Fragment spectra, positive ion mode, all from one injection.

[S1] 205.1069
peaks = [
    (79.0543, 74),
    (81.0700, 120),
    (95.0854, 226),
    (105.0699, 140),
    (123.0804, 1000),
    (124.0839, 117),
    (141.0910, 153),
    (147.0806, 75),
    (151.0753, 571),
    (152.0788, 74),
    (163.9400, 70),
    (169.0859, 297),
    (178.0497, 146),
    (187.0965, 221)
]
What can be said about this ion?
Ion C9H17O5+, likely [M+H]+ of C9H16O5; structure open. Estimated probability 0.96. Retention 73 s.
Peak assignments: 79.0543: C6H7+ | 81.0700: C6H9+ | 95.0854: C7H11+ | 105.0699: C8H9+ | 141.0910: C8H13O2+ (CH2O2 + H2O lost) | 151.0753: C9H11O2+ (3 H2O lost) | 169.0859: C9H13O3+ (2 H2O lost) | 187.0965: C9H15O4+ (H2O lost)

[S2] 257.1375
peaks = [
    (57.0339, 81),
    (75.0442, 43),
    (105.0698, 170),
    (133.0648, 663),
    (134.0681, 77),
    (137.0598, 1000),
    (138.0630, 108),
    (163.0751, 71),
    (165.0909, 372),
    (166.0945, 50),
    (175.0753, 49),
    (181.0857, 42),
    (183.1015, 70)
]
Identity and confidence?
Ion C13H21O5+, likely [M+H]+ of C13H20O5; structure open. Estimated probability 0.97. Retention 104 s.
Peak assignments: 57.0339: C3H5O+ | 75.0442: C3H7O2+ | 105.0698: C8H9+ | 133.0648: C9H9O+ | 137.0598: C8H9O2+ | 163.0751: C10H11O2+ (C3H10O3 lost) | 165.0909: C10H13O2+ (C3H8O3 lost) | 175.0753: C11H11O2+ (C2H10O3 lost) | 181.0857: C10H13O3+ (C3H8O2 lost) | 183.1015: C10H15O3+ (C3H6O2 lost)
Possible structures for C13H20O5 [M+H]+ (probability): 2-[4-(3-Hydroxypropyl)-2-methoxyphenoxy]-1,3-propanediol, COc1cc(CCCO)ccc1OC(CO)CO 18% | none of these 82%

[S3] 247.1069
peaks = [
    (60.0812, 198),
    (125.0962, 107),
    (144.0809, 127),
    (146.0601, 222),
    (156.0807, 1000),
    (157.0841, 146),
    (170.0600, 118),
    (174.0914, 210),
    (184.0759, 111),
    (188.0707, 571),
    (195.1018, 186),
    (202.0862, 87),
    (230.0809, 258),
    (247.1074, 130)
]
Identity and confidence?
Ion C13H15N2O3+, likely [M+H]+ of C13H14N2O3; structure open. Estimated probability 0.92. Retention 69 s.
Peak assignments: 60.0812: C3H10N+ | 144.0809: C10H10N+ | 146.0601: C9H8NO+ | 156.0807: C11H10N+ (C2H5NO3 lost) | 170.0600: C11H8NO+ (C2H7NO2 lost) | 174.0914: C11H12NO+ (C2H3NO2 lost) | 184.0759: C12H10NO+ (CH5NO2 lost) | 188.0707: C11H10NO2+ (C2H5NO lost) | 202.0862: C12H12NO2+ (CH3NO lost) | 230.0809: C13H12NO3+ (NH3 lost) | 247.1074: C13H15N2O3+ (precursor)
Possible structures for C13H14N2O3 [M+H]+ (probability): O=C(O)C1Cc2c([nH]c3ccccc23)C(CO)N1 43% | 2-amino-5-(1H-indol-3-yl)-4-oxopentanoic acid, NC(CC(=O)Cc1c[nH]c2ccccc12)C(=O)O 4% | none of these 53%

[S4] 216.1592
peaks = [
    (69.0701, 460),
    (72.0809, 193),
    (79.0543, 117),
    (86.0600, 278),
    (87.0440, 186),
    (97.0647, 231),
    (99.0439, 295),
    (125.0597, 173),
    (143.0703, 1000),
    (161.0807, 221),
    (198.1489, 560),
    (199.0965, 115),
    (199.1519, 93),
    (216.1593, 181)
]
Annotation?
Composition C11H22NO3+; not identified further. Estimated probability 0.98. Retention 97 s.
Peak assignments: 69.0701: C5H9+ | 72.0809: C4H10N+ | 79.0543: C6H7+ | 86.0600: C4H8NO+ | 87.0440: C4H7O2+ | 97.0647: C6H9O+ | 99.0439: C5H7O2+ | 143.0703: C7H11O3+ (C4H11N lost) | 198.1489: C11H20NO2+ (H2O lost) | 216.1593: C11H22NO3+ (precursor)

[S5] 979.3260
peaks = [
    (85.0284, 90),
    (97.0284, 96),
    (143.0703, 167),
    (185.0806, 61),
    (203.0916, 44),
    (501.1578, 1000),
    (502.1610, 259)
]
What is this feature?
Composition C40H60NaO26+; not identified further. Estimated probability 0.97. Retention 103 s.
Peak assignments: 85.0284: C4H5O2+ | 97.0284: C5H5O2+ | 143.0703: C7H11O3+ | 185.0806: C9H13O4+ | 203.0916: C9H15O5+

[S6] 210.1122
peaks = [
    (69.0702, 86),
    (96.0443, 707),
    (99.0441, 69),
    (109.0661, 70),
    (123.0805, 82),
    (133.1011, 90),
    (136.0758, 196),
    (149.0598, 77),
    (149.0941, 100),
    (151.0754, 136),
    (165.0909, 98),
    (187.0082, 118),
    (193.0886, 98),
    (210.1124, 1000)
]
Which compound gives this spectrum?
Ion C11H16NO3+, likely [M+H]+ of C11H15NO3; structure open. Estimated probability 0.84. Retention 63 s.
Peak assignments: 69.0702: C5H9+ | 96.0443: C5H6NO+ | 99.0441: C5H7O2+ | 133.1011: C10H13+ (CH3NO3 lost) | 136.0758: C8H10NO+ (C3H6O2 lost) | 149.0598: C9H9O2+ (C2H7NO lost) | 151.0754: C9H11O2+ (C2H5NO lost) | 165.0909: C10H13O2+ (CH3NO lost) | 210.1124: C11H16NO3+ (precursor)

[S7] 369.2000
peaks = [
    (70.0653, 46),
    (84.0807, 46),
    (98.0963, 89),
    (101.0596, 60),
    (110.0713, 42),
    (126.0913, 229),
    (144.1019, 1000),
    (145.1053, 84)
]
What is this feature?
No confident match or formula. Retention 91 s.

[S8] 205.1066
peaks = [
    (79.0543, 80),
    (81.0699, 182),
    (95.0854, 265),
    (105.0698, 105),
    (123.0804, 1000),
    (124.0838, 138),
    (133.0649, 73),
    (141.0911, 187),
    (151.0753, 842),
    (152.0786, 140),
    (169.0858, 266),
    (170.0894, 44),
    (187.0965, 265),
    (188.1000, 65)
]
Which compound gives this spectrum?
Ion C9H17O5+, likely [M+H]+ of C9H16O5; structure open. Estimated probability 0.97. Retention 100 s.
Peak assignments: 79.0543: C6H7+ | 81.0699: C6H9+ | 95.0854: C7H11+ | 105.0698: C8H9+ | 133.0649: C9H9O+ (H8O4 lost) | 141.0911: C8H13O2+ (CH2O2 + H2O lost) | 151.0753: C9H11O2+ (3 H2O lost) | 169.0858: C9H13O3+ (2 H2O lost) | 187.0965: C9H15O4+ (H2O lost)

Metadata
Organism or sample type: Homo sapiens
Instrument: Q Exactive
Preparation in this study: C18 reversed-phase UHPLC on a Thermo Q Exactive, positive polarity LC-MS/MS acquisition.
Material: feces
Method: C18 RP-UHPLC, positive mode, Q Exactive
Project: ONR HumanStudy
Keywords: Sleep
MassIVE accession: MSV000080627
